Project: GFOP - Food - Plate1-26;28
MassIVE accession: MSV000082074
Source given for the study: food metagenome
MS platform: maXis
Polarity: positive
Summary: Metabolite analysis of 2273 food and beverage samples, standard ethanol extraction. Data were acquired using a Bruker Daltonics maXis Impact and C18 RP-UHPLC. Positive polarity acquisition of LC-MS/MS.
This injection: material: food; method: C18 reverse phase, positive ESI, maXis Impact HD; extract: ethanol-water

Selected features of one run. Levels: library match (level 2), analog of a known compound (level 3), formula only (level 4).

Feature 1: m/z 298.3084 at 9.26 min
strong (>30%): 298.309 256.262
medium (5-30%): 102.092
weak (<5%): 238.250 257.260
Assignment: C19H40NO+; most likely C19H39NO as [M+H]+. No structure assigned.
Assigned peaks: m/z 238.250 C16H32N+ loss of C3H8O; m/z 256.262 C16H34NO+ loss of C3H6; m/z 298.309 C19H40NO+ (precursor)
Structure candidates for C19H39NO [M+H]+, most likely first: Hexadecanoic acid propylamide, CCCCCCCCCCCCCCCC(=O)NCCC, p=0.22; Palmitoylisopropylamide, CCCCCCCCCCCCCCCC(=O)NC(C)C, p=0.04; none of these, p=0.74

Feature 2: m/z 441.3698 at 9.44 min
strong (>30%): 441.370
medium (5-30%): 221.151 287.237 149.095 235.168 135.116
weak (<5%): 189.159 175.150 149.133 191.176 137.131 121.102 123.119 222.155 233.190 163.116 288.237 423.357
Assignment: C30H49O2+; most likely C30H48O2 as [M+H]+. No structure assigned.
Assigned peaks: m/z 121.102 C9H13+; m/z 135.116 C10H15+; m/z 137.131 C10H17+; m/z 149.095 C10H13O+; m/z 191.176 C14H23+; m/z 221.151 C14H21O2+; m/z 235.168 C15H23O2+; m/z 287.237 C20H31O+; m/z 423.357 C30H47O+ loss of H2O; m/z 441.370 C30H49O2+ (precursor)
Structure candidates for C30H48O2 [M+H]+, most likely first: 11-oxo-alpha-amyrin, CC1CCC2(C)CCC3(C)C(=CC(=O)C4C5(C)CCC(O)C(C)(C)C5CCC43C)C2C1C, p=0.31; none of these, p=0.69

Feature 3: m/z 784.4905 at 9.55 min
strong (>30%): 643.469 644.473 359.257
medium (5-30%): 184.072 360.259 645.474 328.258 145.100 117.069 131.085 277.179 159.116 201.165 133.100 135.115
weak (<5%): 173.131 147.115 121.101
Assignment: Ion formula C45H71NO8P+; adduct and structure open. Likely class: Glycerophospholipids.
Assigned peaks: m/z 117.069 C9H9+; m/z 121.101 C9H13+; m/z 131.085 C10H11+; m/z 133.100 C10H13+; m/z 135.115 C10H15+; m/z 145.100 C11H13+; m/z 147.115 C11H15+; m/z 159.116 C12H15+; m/z 173.131 C13H17+; m/z 184.072 C5H15NO4P+; m/z 277.179 C17H25O3+; m/z 359.257 C23H35O3+; m/z 643.469 C43H63O4+; m/z 644.473 C39H67NO4P+

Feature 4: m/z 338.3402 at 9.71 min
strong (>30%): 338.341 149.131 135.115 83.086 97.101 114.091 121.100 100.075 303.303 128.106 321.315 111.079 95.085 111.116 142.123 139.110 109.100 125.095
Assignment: C22H43NO, seen as [M+H]+: FA 22:1 amide. The chain is known only by its carbons and double bonds.
Assigned peaks: m/z 83.086 C6H11+; m/z 95.085 C7H11+; m/z 97.101 C7H13+; m/z 100.075 C5H10NO+; m/z 109.100 C8H13+; m/z 111.079 C7H11O+; m/z 111.116 C8H15+; m/z 114.091 C6H12NO+; m/z 121.100 C9H13+; m/z 125.095 C8H13O+; m/z 128.106 C7H14NO+; m/z 135.115 C10H15+; m/z 139.110 C9H15O+; m/z 142.123 C8H16NO+; m/z 149.131 C11H17+; m/z 303.303 C22H39+ loss of H2O + NH3; m/z 338.341 C22H44NO+ (precursor)

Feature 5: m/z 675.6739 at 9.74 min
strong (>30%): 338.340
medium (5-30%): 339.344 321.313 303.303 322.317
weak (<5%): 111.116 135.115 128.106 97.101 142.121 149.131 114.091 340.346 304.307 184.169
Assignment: Ion formula C44H87N2O2+; adduct and structure open. Likely class: Fatty Acyls.
Assigned peaks: m/z 111.116 C8H15+; m/z 128.106 C7H14NO+; m/z 135.115 C10H15+; m/z 303.303 C22H39+; m/z 321.313 C22H41O+; m/z 338.340 C22H44NO+

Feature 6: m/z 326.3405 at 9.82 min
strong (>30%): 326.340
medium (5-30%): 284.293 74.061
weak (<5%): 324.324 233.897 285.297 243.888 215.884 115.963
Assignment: Ion formula C21H44NO+; adduct and structure open.
Assigned peaks: m/z 74.061 C3H8NO+; m/z 284.293 C18H38NO+ loss of C3H6; m/z 326.340 C21H44NO+ (precursor)

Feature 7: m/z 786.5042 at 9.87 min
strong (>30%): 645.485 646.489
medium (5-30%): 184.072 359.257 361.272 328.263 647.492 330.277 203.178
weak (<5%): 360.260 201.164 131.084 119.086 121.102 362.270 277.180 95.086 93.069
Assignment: Ion formula C45H73NO8P+; adduct and structure open. Likely class: Glycerophospholipids.
Assigned peaks: m/z 203.178 C15H23+; m/z 328.263 C22H34NO+; m/z 330.277 C22H36NO+; m/z 361.272 C23H37O3+; m/z 645.485 C43H65O4+

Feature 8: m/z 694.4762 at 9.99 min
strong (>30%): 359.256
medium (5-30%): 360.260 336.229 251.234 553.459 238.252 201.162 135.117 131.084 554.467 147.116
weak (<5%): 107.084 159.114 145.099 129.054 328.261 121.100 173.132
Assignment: Lipid PE O-34:6 (C39H68NO7P, [M+H]+); chains and positions are not fixed.
Assigned peaks: m/z 107.084 C8H11+; m/z 129.054 C6H9O3+; m/z 131.084 C10H11+; m/z 135.117 C10H15+; m/z 145.099 C11H13+; m/z 147.116 C11H15+; m/z 159.114 C12H15+; m/z 201.162 C15H21+; m/z 238.252 C16H32N+; m/z 251.234 C17H31O+; m/z 328.261 C22H34NO+; m/z 359.256 C23H35O3+; m/z 553.459 C37H61O3+; m/z 554.467 C33H65NO3P+

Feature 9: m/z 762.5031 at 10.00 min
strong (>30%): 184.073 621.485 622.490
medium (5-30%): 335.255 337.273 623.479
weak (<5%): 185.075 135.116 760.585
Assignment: Ion formula C43H73NO8P+; adduct and structure open. Likely class: Glycerophospholipids.
Assigned peaks: m/z 335.255 C21H35O3+; m/z 621.485 C41H65O4+; m/z 622.490 C37H69NO4P+

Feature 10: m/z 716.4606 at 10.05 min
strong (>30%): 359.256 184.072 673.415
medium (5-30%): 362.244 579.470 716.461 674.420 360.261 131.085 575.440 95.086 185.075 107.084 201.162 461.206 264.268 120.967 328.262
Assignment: Ion formula C39H68NNaO7P+; adduct and structure open. Likely class: Glycerophospholipids. This ion alone may not settle the call.
Assigned peaks: m/z 107.084 C8H11+; m/z 120.967 C2H2O4P+; m/z 131.085 C10H11+; m/z 201.162 C15H21+; m/z 264.268 C18H34N+; m/z 328.262 C22H34NO+; m/z 359.256 C23H35O3+; m/z 461.206 C23H35NaO6P+; m/z 579.470 C37H64NaO3+; m/z 673.415 C37H63NaO7P+ loss of C2H5N; m/z 716.461 C39H68NNaO7P+ (precursor)

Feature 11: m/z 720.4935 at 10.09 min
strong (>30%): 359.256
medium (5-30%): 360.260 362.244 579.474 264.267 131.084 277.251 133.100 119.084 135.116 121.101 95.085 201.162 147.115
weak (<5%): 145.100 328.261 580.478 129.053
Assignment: C41H71NO7P+; most likely C41H70NO7P as [M+H]+. No structure assigned.
Assigned peaks: m/z 95.085 C7H11+; m/z 119.084 C9H11+; m/z 121.101 C9H13+; m/z 129.053 C6H9O3+; m/z 131.084 C10H11+; m/z 133.100 C10H13+; m/z 135.116 C10H15+; m/z 145.100 C11H13+; m/z 147.115 C11H15+; m/z 201.162 C15H21+; m/z 264.267 C18H34N+; m/z 277.251 C19H33O+; m/z 328.261 C22H34NO+; m/z 359.256 C23H35O3+; m/z 579.474 C39H63O3+

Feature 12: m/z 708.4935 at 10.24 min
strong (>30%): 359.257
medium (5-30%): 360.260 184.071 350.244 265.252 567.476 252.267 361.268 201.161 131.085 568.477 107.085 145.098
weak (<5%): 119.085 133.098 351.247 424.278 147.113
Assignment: Ion formula C40H71NO7P+; adduct and structure open.
Assigned peaks: m/z 107.085 C8H11+; m/z 119.085 C9H11+; m/z 131.085 C10H11+; m/z 184.071 C5H15NO4P+; m/z 201.161 C15H21+; m/z 252.267 C17H34N+; m/z 265.252 C18H33O+; m/z 359.257 C23H35O3+; m/z 361.268 C23H37O3+; m/z 424.278 C20H43NO6P+; m/z 567.476 C38H63O3+
